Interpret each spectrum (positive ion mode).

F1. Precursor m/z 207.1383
85.0285:326[C4H5O2+] 87.0442:176[C4H7O2+] 105.0701:142[C8H9+] 107.0856:227[C8H11+] 109.0650:171[C7H9O+ loss of C6H10O] 109.1013:140[C8H13+ loss of C5H6O2] 119.0857:160[C9H11+ loss of C4H8O2] 121.0652:143[C8H9O+ loss of C5H10O] 121.1015:162[C9H13+ loss of C4H6O2] 123.0807:320[C8H11O+ loss of C5H8O] 123.1171:409[C9H15+ loss of C4H4O2] 133.1016:131[C10H13+ loss of C3H6O2] 145.1013:171[C11H13+ loss of C2H6O2] 147.0807:182[C10H11O+ loss of C3H8O] 147.1172:205[C11H15+ loss of C2H4O2] 149.0963:999[C10H13O+ loss of C3H6O] 151.1120:152[C10H15O+ loss of C3H4O] 162.0549:171 167.0705:131 171.1016:153 189.1275:151[C13H17O+ loss of H2O] 207.1383:650[precursor]
-> The ion is C13H19O2+. (p = 1.00). It comes off at 138 s.

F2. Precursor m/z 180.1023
79.0544:38[C6H7+] 85.0285:58[C4H5O2+ loss of C6H9N] 91.0542:34[C7H7+ loss of C3H7NO2] 93.0699:93[C7H9+ loss of C3H5NO2] 95.0491:62[C6H7O+ loss of C4H7NO] 97.0285:45[C5H5O2+ loss of C5H9N] 99.0441:49[C5H7O2+ loss of C5H7N] 105.0700:49[C8H9+ loss of C2H5NO2] 107.0856:60[C8H11+ loss of C2H3NO2] 109.0650:29[C7H9O+ loss of C3H5NO] 111.9685:100 119.0858:43[C9H11+ loss of CH3NO2] 121.0649:42[C8H9O+ loss of C2H5NO] 121.1013:92[C9H13+ loss of CHNO2] 123.0806:129[C8H11O+ loss of C2H3NO] 133.1014:89 135.0807:130[C9H11O+ loss of CH3NO] 139.0758:34[C8H11O2+ loss of C2H3N] 148.0760:188[C9H10NO+ loss of CH4O] 163.0754:200[C10H11O2+ loss of NH3] 163.1119:33 180.1022:999[precursor]
-> The ion is C10H14NO2+. (p = 0.99). It comes off at 140 s.

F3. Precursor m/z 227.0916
71.0494:68[C4H7O+] 73.0287:392[C3H5O2+] 95.0492:284[C6H7O+] 95.0856:80[C7H11+] 99.0441:339[C5H7O2+] 109.0650:144[C7H9O+] 123.0443:129[C7H7O2+] 123.0807:129[C8H11O+] 125.0600:64[C7H9O2+] 135.0807:65[C9H11O+ loss of C2H4O4] 140.0471:476[C7H8O3+•] 151.1119:99 153.0912:106[C9H13O2+ loss of C2H2O3] 155.0704:999[C8H11O3+ loss of C3H4O2] 156.0738:86 167.0704:65[C9H11O3+ loss of C2H4O2] 169.0861:210[C9H13O3+ loss of C2H2O2] 169.1224:116 181.0498:902[C9H9O4+ loss of C2H6O] 182.0532:111 209.0811:282[C11H13O4+ loss of H2O] 227.0915:215[precursor]
-> Ion C11H15O5+, likely [M+H]+ of C11H14O5; structure open. Class: Organooxygen compounds. (p = 0.98). It comes off at 141 s.
Structure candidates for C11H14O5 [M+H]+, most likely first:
  0.44 COc1cc(C(=O)CCO)cc(OC)c1O
  0.03 COc1cc(C(=O)CCO)cc(CO)c1O
  0.53 none of these

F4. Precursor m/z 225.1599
73.0287:44[C3H5O2+] 95.0855:65[C7H11+] 123.0806:43[C8H11O+] 140.0471:48 149.0963:33[C10H13O+ loss of C2H8N2O] 155.0704:105 179.1545:42[C11H19N2+ loss of CH2O2] 181.0498:101 207.1494:619[C12H19N2O+ loss of H2O] 208.1530:84 209.0810:31 225.1598:999[precursor]
-> Ion C12H21N2O2+, likely [M+H]+ of C12H20N2O2; structure open. (p = 0.98). It comes off at 142 s.

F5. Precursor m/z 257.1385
57.0340:90[C3H5O+] 86.0965:83 87.0442:180[C4H7O2+] 95.0856:63[C7H11+] 97.0649:69[C6H9O+] 99.0441:171[C5H7O2+] 101.0599:68[C5H9O2+] 105.0700:181[C8H9+] 109.0651:75[C7H9O+] 111.0805:82[C7H11O+] 123.0807:63[C8H11O+] 133.0651:644[C9H9O+] 134.0685:77 137.0601:999[C8H9O2+] 138.0634:80 141.0915:66[C8H13O2+] 165.0912:339[C10H13O2+ loss of C3H8O3] 181.0862:79[C10H13O3+ loss of C3H8O2] 183.1020:65[C10H15O3+ loss of C3H6O2] 205.1228:71 223.1331:77 241.1070:87[C12H17O5+ loss of CH4]
-> The ion is C13H21O5+. (p = 0.99). It comes off at 143 s.

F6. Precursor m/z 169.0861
79.0544:105[C6H7+ loss of C3H6O3] 81.0701:444[C6H9+ loss of C3H4O3] 95.0856:153[C7H11+ loss of C2H2O3] 105.0701:41 109.0650:999[C7H9O+ loss of C2H4O2] 110.0683:86 111.0442:135[C6H7O2+ loss of C3H6O] 111.0806:58[C7H11O+ loss of C2H2O2] 123.0807:404[C8H11O+ loss of CH2O2] 141.0914:48[C8H13O2+ loss of CO] 151.0756:84[C9H11O2+ loss of H2O] 169.0861:78[precursor]
-> Level 3: related to the [M+H]+ ion of 4-hydroxy-3-methylbenzoic acid, Cc1cc(C(=O)O)ccc1O, with +CH4 (+16.0313 Da). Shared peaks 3, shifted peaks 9. That gives C9H12O3 ([M+H]+). The link is tentative. May be an in-source fragment of F3. It comes off at 143 s.

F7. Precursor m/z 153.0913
67.0546:113[C5H7+ loss of C4H6O2] 71.0495:111[C4H7O+ loss of C5H6O] 72.9374:168 79.0544:219[C6H7+ loss of C3H6O2] 81.0701:135[C6H9+ loss of C3H4O2] 91.0543:111[C7H7+ loss of C2H6O2] 93.0700:887[C7H9+ loss of C2H4O2] 95.0492:558[C6H7O+ loss of C3H6O] 95.0856:109[C7H11+ loss of C2H2O2] 97.0650:101[C6H9O+ loss of C3H4O] 107.0856:302[C8H11+ loss of CH2O2] 109.0649:163[C7H9O+ loss of C2H4O] 109.1014:119[C8H13+ loss of CO2] 111.0442:102[C6H7O2+ loss of C3H6] 111.0806:999[C7H11O+ loss of C2H2O] 113.9639:435 125.0964:183[C8H13O+ loss of CO] 126.0917:103 130.0172:114 131.9745:109 135.0807:183[C9H11O+ loss of H2O] 153.0912:290[precursor]
-> The ion is C9H13O2+. (p = 0.99). It comes off at 144 s.

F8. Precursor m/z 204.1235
79.0544:75[C6H7+] 81.0700:194[C6H9+] 95.0856:204[C7H11+] 105.0700:77[C8H9+ loss of CH9NO4] 123.0807:999[C8H11O+ loss of CH7NO3] 124.0841:94 141.0913:381[C8H13O2+ loss of CH5NO2] 151.0755:317[C9H11O2+ loss of 2 H2O + NH3] 169.0861:388[C9H13O3+ loss of H2O + NH3] 187.0969:736[C9H15O4+ loss of NH3] 188.1002:78
-> Ion C9H18NO4+, likely [M+NH4]+ of C9H14O4; structure open. (p = 0.98). It comes off at 145 s.

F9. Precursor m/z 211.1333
81.0701:125[C6H9+] 91.0543:147[C7H7+] 93.0700:186[C7H9+] 99.0441:194 105.0700:220[C8H9+] 107.0856:151[C8H11+] 109.0650:227[C7H9O+] 133.0651:119 133.1015:999[C10H13+ loss of C2H6O3] 134.1048:115 137.0600:131[C8H9O2+ loss of C4H10O] 147.1171:219[C11H15+ loss of CH2O2 + H2O] 149.0599:175 151.0756:133[C9H11O2+ loss of C3H8O] 151.1119:562[C10H15O+ loss of C2H4O2] 153.0912:141 155.0704:210[C8H11O3+ loss of C4H8] 169.0860:106[C9H13O3+ loss of C3H6] 175.1121:126[C12H15O+ loss of 2 H2O] 193.0842:142 193.1228:248[C12H17O2+ loss of H2O] 211.1332:240[precursor]
-> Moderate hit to Jasmonic acid, CCC=CCC1C(=O)CCC1CC(=O)O; C12H18O3 as [M+H]+. The formula is firmer than the structure. Compound class: Fatty Acyls. It comes off at 147 s.

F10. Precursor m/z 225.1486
71.0494:261[C4H7O+] 93.0700:271[C7H9+] 95.0493:281[C6H7O+] 97.0649:298[C6H9O+] 99.0441:801[C5H7O2+] 105.0700:319[C8H9+] 107.0856:457[C8H11+] 109.0650:371[C7H9O+] 111.0806:259[C7H11O+] 119.0858:583[C9H11+] 121.1014:634[C9H13+] 123.0807:999[C8H11O+] 125.0964:316[C8H13O+] 137.0965:306[C9H13O+ loss of C4H8O2] 139.0757:511[C8H11O2+ loss of C5H10O] 143.1069:286[C8H15O2+ loss of C5H6O] 149.0963:832[C10H13O+ loss of C3H8O2] 161.1326:437[C12H17+ loss of CH2O2 + H2O] 165.1276:262[C11H17O+ loss of C2H4O2] 167.0704:359[C9H11O3+ loss of C4H10] 207.1383:516[C13H19O2+ loss of H2O] 207.1495:272
-> The ion is C13H21O3+. (p = 1.00). It comes off at 148 s.

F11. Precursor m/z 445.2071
85.0285:57[C4H5O2+] 86.0965:59 95.0491:74[C6H7O+] 105.0700:60[C8H9+] 111.0442:209[C6H7O2+] 119.0857:71[C9H11+] 145.1014:67[C11H13+] 147.0807:94[C10H11O+] 155.1068:52 159.0805:78[C11H11O+] 159.1169:85[C12H15+] 175.0756:135[C11H11O2+] 187.1122:90[C13H15O+] 189.0913:53[C12H13O2+] 193.0864:248[C11H13O3+] 199.1122:103[C14H15O+] 211.1119:69[C15H15O+] 217.1224:81[C14H17O2+] 229.1223:63[C15H17O2+] 247.1329:215[C15H19O3+] 265.1434:999[C15H21O4+] 266.1468:168
-> [M+H]+ of C21H32O10; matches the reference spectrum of C1(OC2OC(CO)C(O)C(O)C2O)CC2(C)COC(C)(C1)C2(O)C=CC(C)=CC(=O)O. Stereochemistry is not determined. (Lipids and lipid-like molecules > Prenol lipids). It comes off at 148 s.

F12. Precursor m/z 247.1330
83.0857:556[C6H11+] 95.0492:613[C6H7O+] 99.0442:366[C5H7O2+] 105.0700:332[C8H9+] 107.0856:415[C8H11+] 109.0649:313[C7H9O+] 119.0858:512[C9H11+] 123.0806:695[C8H11O+] 124.0874:631 131.0859:407[C10H11+] 133.1015:998[C10H13+] 145.1015:458[C11H13+] 149.0962:356[C10H13O+ loss of C5H6O2] 153.0912:621[C9H13O2+ loss of C6H6O] 159.0805:501[C11H11O+ loss of C4H8O2] 169.0862:344[C9H13O3+ loss of C6H6] 193.1227:593[C12H17O2+ loss of C3H2O] 199.1122:999[C14H15O+ loss of CH4O2] 211.1121:334[C15H15O+ loss of 2 H2O] 211.1331:711 213.1124:579 247.1330:866[precursor]
-> The ion is C15H19O3+. (p = 1.00). It comes off at 149 s.

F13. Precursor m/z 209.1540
71.0495:581[C4H7O+] 81.0701:233[C6H9+] 83.0857:240[C6H11+] 85.0649:206[C5H9O+] 93.0700:323[C7H9+] 99.0441:534[C5H7O2+] 99.0805:318[C6H11O+] 105.0700:409[C8H9+] 107.0857:282[C8H11+] 109.0650:306[C7H9O+] 119.0858:583[C9H11+ loss of C4H10O2] 121.1014:239[C9H13+ loss of C4H8O2] 123.0806:309[C8H11O+ loss of C5H10O] 131.0859:428[C10H11+ loss of C3H10O2] 133.1015:999[C10H13+ loss of C3H8O2] 135.0807:243[C9H11O+ loss of C4H10O] 149.0600:241 149.0964:222[C10H13O+ loss of C3H8O] 151.1120:710[C10H15O+ loss of C3H6O] 153.0912:456[C9H13O2+ loss of C4H8] 173.1328:290[C13H17+ loss of 2 H2O] 209.1540:200[precursor]
-> The ion is C13H21O2+. (p = 1.00). It comes off at 149 s.

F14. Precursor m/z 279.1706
69.0702:52[C5H9+] 86.0965:999[C5H12N+] 87.0999:53 108.0446:56[C6H6NO+] 120.0810:95[C8H10N+] 124.0872:138 156.0115:105 166.0864:62[C9H12NO2+] 204.0441:211
-> Ion C15H23N2O3+, likely [M+H]+ of C15H22N2O3; structure open. (p = 0.97). It comes off at 150 s.
Structure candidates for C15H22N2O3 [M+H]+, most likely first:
  0.16 H-Ile-Phe, CCC(C)C(N)C(=O)NC(Cc1ccccc1)C(=O)O
  0.12 H-Leu-Phe-OH, CC(C)CC(N)C(=O)NC(Cc1ccccc1)C(=O)O
  0.72 none of these

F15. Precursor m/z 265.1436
93.0700:80[C7H9+] 95.0492:137[C6H7O+] 105.0700:146[C8H9+] 111.0443:364[C6H7O2+] 119.0858:151[C9H11+] 121.1014:78[C9H13+] 131.0859:89[C10H11+] 133.0651:123[C9H9O+] 145.1015:147[C11H13+] 147.0807:222[C10H11O+] 155.1068:86[C9H15O2+] 159.0806:150[C11H11O+] 159.1170:163[C12H15+] 175.0757:304[C11H11O2+ loss of C4H10O2] 187.1121:161[C13H15O+ loss of C2H6O3] 189.0914:125[C12H13O2+ loss of C3H8O2] 193.0865:500[C11H13O3+ loss of C4H8O] 201.1279:76[C14H17O+ loss of CH2O2 + H2O] 211.1121:94[C15H15O+ loss of 3 H2O] 229.1224:102[C15H17O2+ loss of 2 H2O] 247.1329:118[C15H19O3+ loss of H2O] 265.1435:999[precursor]
-> The ion is C15H21O4+. Possibly formed in the source. (p = 1.00). It comes off at 150 s.

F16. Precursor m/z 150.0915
79.0544:72[C6H7+ loss of C3H5NO] 82.0139:95 86.9928:88 91.0543:92[C7H7+ loss of C2H5NO] 93.0700:249[C7H9+ loss of C2H3NO] 95.0856:147[C7H11+ loss of C2HNO] 100.0244:391 105.0035:142 105.0336:89[C7H5O+ loss of C2H7N] 105.0700:174[C8H9+ loss of CH3NO] 107.0857:137[C8H11+ loss of HNCO] 108.0809:999[C7H10N+ loss of C2H2O] 109.0650:114[C7H9O+ loss of C2H3N] 109.0843:65 110.0089:183 118.0350:58 123.0807:635[C8H11O+ loss of HCN] 128.0195:863 131.0858:71 133.1016:78 146.0301:79 150.0916:769[precursor]
-> Ion C9H12NO+, likely [M+H]+ of C9H11NO; structure open. (p = 0.96). It comes off at 150 s.
Structure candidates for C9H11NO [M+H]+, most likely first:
  0.09 4`-Methylacetanilide, CC(=O)Nc1ccc(C)cc1
  0.03 2`-Methylacetanilide, CC(=O)Nc1ccccc1C
  0.88 none of these

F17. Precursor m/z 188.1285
55.0547:114[C4H7+] 69.0702:114[C5H9+] 79.0544:150[C6H7+] 81.0701:190[C6H9+] 83.0857:290[C6H11+] 93.0699:176[C7H9+ loss of C2H9NO3] 95.0856:284[C7H11+ loss of C2H7NO3] 97.1012:133[C7H13+ loss of C2H5NO3] 107.0856:294[C8H11+ loss of CH7NO3] 110.0966:435[C7H12N+ loss of C2H6O3] 111.0806:572[C7H11O+ loss of C2H7NO2] 123.0807:490[C8H11O+ loss of CH7NO2] 124.0841:122 125.0964:734[C8H13O+ loss of CH5NO2] 135.0807:162[C9H11O+ loss of 2 H2O + NH3] 138.0917:999[C8H12NO+ loss of CH6O2] 140.1074:117[C8H14NO+ loss of CH4O2] 151.0756:104 153.0912:431[C9H13O2+ loss of H2O + NH3] 156.1021:354[C8H14NO2+ loss of CH4O] 170.1177:784[C9H16NO2+ loss of H2O] 171.1018:127[C9H15O3+ loss of NH3]
-> The ion is C9H18NO3+. (p = 0.96). It comes off at 150 s.

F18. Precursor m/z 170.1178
55.0548:308[C4H7+] 67.0546:130[C5H7+] 69.0702:229[C5H9+] 79.0544:219[C6H7+ loss of C3H9NO2] 81.0701:175[C6H9+ loss of C3H7NO2] 83.0857:475[C6H11+ loss of C3H5NO2] 93.0700:442[C7H9+ loss of C2H7NO2] 95.0856:216[C7H11+ loss of C2H5NO2] 97.1013:278[C7H13+ loss of C2H3NO2] 100.1121:271[C6H14N+ loss of C3H2O2] 107.0856:652[C8H11+ loss of CH5NO2] 109.0650:171[C7H9O+ loss of C2H7NO] 110.0602:119[C6H8NO+ loss of C3H8O] 110.0966:117[C7H12N+ loss of C2H4O2] 111.0806:970[C7H11O+ loss of C2H5NO] 123.0807:127[C8H11O+ loss of CH5NO] 124.1124:133[C8H14N+ loss of CH2O2] 125.0964:999[C8H13O+ loss of CH3NO] 135.0807:176[C9H11O+ loss of H2O + NH3] 138.0917:292[C8H12NO+ loss of CH4O] 153.0912:294[C9H13O2+ loss of NH3] 170.1177:339[precursor]
-> The ion is C9H16NO2+. (p = 1.00). It comes off at 151 s.

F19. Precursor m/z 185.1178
71.0494:262[C4H7O+] 79.0545:225[C6H7+] 81.0701:620[C6H9+] 85.0649:999[C5H9O+] 93.0700:162[C7H9+ loss of C3H8O3] 95.0856:412[C7H11+ loss of C3H6O3] 105.0701:149[C8H9+ loss of C2H8O3] 107.0857:529[C8H11+ loss of C2H6O3] 109.0650:735[C7H9O+ loss of C3H8O2] 121.1014:893[C9H13+ loss of CH2O2 + H2O] 123.0807:993[C8H11O+ loss of C2H6O2] 123.1171:226[C9H15+ loss of CH2O3] 125.0601:174[C7H9O2+ loss of C3H8O] 125.0964:290[C8H13O+ loss of C2H4O2] 131.0859:159[C10H11+ loss of 3 H2O] 139.1121:323[C9H15O+ loss of CH2O2] 141.0914:201[C8H13O2+ loss of C2H4O] 149.0964:265[C10H13O+ loss of 2 H2O] 151.0755:234[C9H11O2+ loss of CH6O] 167.1069:547[C10H15O2+ loss of H2O] 169.0860:160[C9H13O3+ loss of CH4] 185.1177:158[precursor]
-> The ion is best explained as C10H17O3+. It comes off at 152 s.

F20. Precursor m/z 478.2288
69.0338:423[C4H5O+] 70.0655:92 72.0811:111 84.0810:72 85.0285:354[C4H5O2+] 86.0966:221 87.0442:425[C4H7O2+] 97.0285:658[C5H5O2+] 107.0493:771[C7H7O+] 115.0392:999[C5H7O3+] 127.0394:91[C6H7O3+] 133.0499:720[C5H9O4+] 145.0499:149[C6H9O4+] 149.0600:415[C9H9O2+] 149.0964:419[C10H13O+] 150.0763:180[C5H12NO4+] 173.0600:87[C11H9O2+] 173.0964:186[C12H13O+] 191.1071:129[C12H15O2+] 203.0708:150[C12H11O3+] 215.1069:112[C14H15O2+] 245.1174:123[C15H17O3+]
-> The ion is C21H36NO11+. Class: Fatty Acyls. (p = 1.00). It comes off at 152 s.

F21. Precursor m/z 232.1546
62.0604:232[C2H8NO+] 72.0810:273[C4H10N+] 83.0856:93[C6H11+] 86.0966:236[C5H12N+] 93.0700:87[C7H9+] 99.0442:105[C5H7O2+] 107.0857:152[C8H11+] 120.0810:149[C8H10N+] 125.0963:120[C8H13O+] 133.1016:91[C10H13+ loss of CH9NO4] 135.0808:191[C9H11O+ loss of C2H11NO3] 135.1171:142[C10H15+ loss of CH7NO4] 153.0912:270[C9H13O2+ loss of C2H9NO2] 170.1178:110[C9H16NO2+ loss of C2H6O2] 179.1071:112[C11H15O2+ loss of 2 H2O + NH3] 181.0863:137 196.1338:639[C11H18NO2+ loss of 2 H2O] 197.1178:127[C11H17O3+ loss of H2O + NH3] 199.0970:115 214.1440:999[C11H20NO3+ loss of H2O] 215.1281:80[C11H19O4+ loss of NH3] 215.1472:156
-> The ion is C11H22NO4+. (p = 0.99). It comes off at 154 s.

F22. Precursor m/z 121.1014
56.9653:122 67.0546:93[C5H7+ loss of C4H6] 70.0129:183 79.0181:685 79.0544:317[C6H7+ loss of C3H6] 81.0701:47[C6H9+ loss of C3H4] 88.0232:269 91.0542:140[C7H7+ loss of C2H6] 93.0700:999[C7H9+ loss of C2H4] 94.0733:71 95.0492:84 95.0856:69[C7H11+ loss of C2H2] 105.0700:200[C8H9+ loss of CH4] 121.1014:561[precursor]
-> The ion is C9H13+. Possibly formed in the source. (p = 0.93). It comes off at 154 s.

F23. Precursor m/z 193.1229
91.0543:200[C7H7+] 93.0700:259[C7H9+] 105.0700:754[C8H9+ loss of C4H8O2] 107.0857:413[C8H11+ loss of C4H6O2] 109.0649:158[C7H9O+ loss of C5H8O] 113.0599:304[C6H9O2+ loss of C6H8] 119.0495:154[C8H7O+ loss of C4H10O] 119.0858:458[C9H11+ loss of C3H6O2] 131.0859:260[C10H11+ loss of C2H6O2] 133.0651:258[C9H9O+ loss of C3H8O] 133.1015:999[C10H13+ loss of C2H4O2] 134.1049:141 135.0444:142[C8H7O2+ loss of C4H10] 135.0807:317[C9H11O+ loss of C3H6O] 135.1171:638[C10H15+ loss of C2H2O2] 147.0806:145[C10H11O+ loss of C2H6O] 147.1171:845[C11H15+ loss of CH2O2] 157.1013:267[C12H13+ loss of 2 H2O] 161.0600:193 170.9731:194 175.1121:329[C12H15O+ loss of H2O] 193.1229:315[precursor]
-> The ion is C12H17O2+. (p = 1.00). It comes off at 155 s.

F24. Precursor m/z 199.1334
71.0494:92[C4H7O+] 79.0545:72[C6H7+] 81.0701:134[C6H9+] 85.0649:999[C5H9O+] 93.0699:109[C7H9+] 95.0492:94[C6H7O+] 95.0856:204[C7H11+] 105.0701:160[C8H9+ loss of C3H10O3] 107.0492:73[C7H7O+ loss of C4H12O2] 107.0856:207[C8H11+ loss of C3H8O3] 109.0650:232[C7H9O+ loss of C4H10O2] 121.1014:101[C9H13+ loss of C2H6O3] 123.0806:735[C8H11O+ loss of C3H8O2] 125.0963:175[C8H13O+ loss of C3H6O2] 128.9510:73 135.0807:120[C9H11O+ loss of C2H8O2] 139.1120:74[C9H15O+ loss of C2H4O2] 151.0756:661[C9H11O2+ loss of C2H8O] 153.0912:77[C9H13O2+ loss of C2H6O] 165.0912:149[C10H13O2+ loss of CH6O] 167.1068:116[C10H15O2+ loss of CH4O] 183.1019:95[C10H15O3+ loss of CH4]
-> Ion C11H19O3+, likely [M+H]+ of C11H18O3; structure open. (p = 0.91). It comes off at 155 s.

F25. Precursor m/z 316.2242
86.0966:999[C5H12N+] 87.0999:48 99.0441:50[C5H7O2+] 132.1022:77[C6H14NO2+] 144.0811:62[C10H10N+] 157.1337:707[C8H17N2O+] 158.1369:70 185.1289:234[C9H17N2O2+] 188.0711:84 205.0975:68
-> Ion C15H30N3O4+, likely [M+H]+ of C15H29N3O4; structure open. (p = 0.97). It comes off at 156 s.
Structure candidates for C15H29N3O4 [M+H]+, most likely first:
  0.08 Ala-Ile-Ile, CCC(C)C(NC(=O)C(NC(=O)C(C)N)C(C)CC)C(=O)O
  0.06 Ala-Ile-Leu, CCC(C)C(NC(=O)C(C)N)C(=O)NC(CC(C)C)C(=O)O
  0.05 Ala-Leu-Ile, CCC(C)C(NC(=O)C(CC(C)C)NC(=O)C(C)N)C(=O)O
  0.03 Ala-Leu-Leu, CC(C)CC(NC(=O)C(CC(C)C)NC(=O)C(C)N)C(=O)O
  0.78 none of these
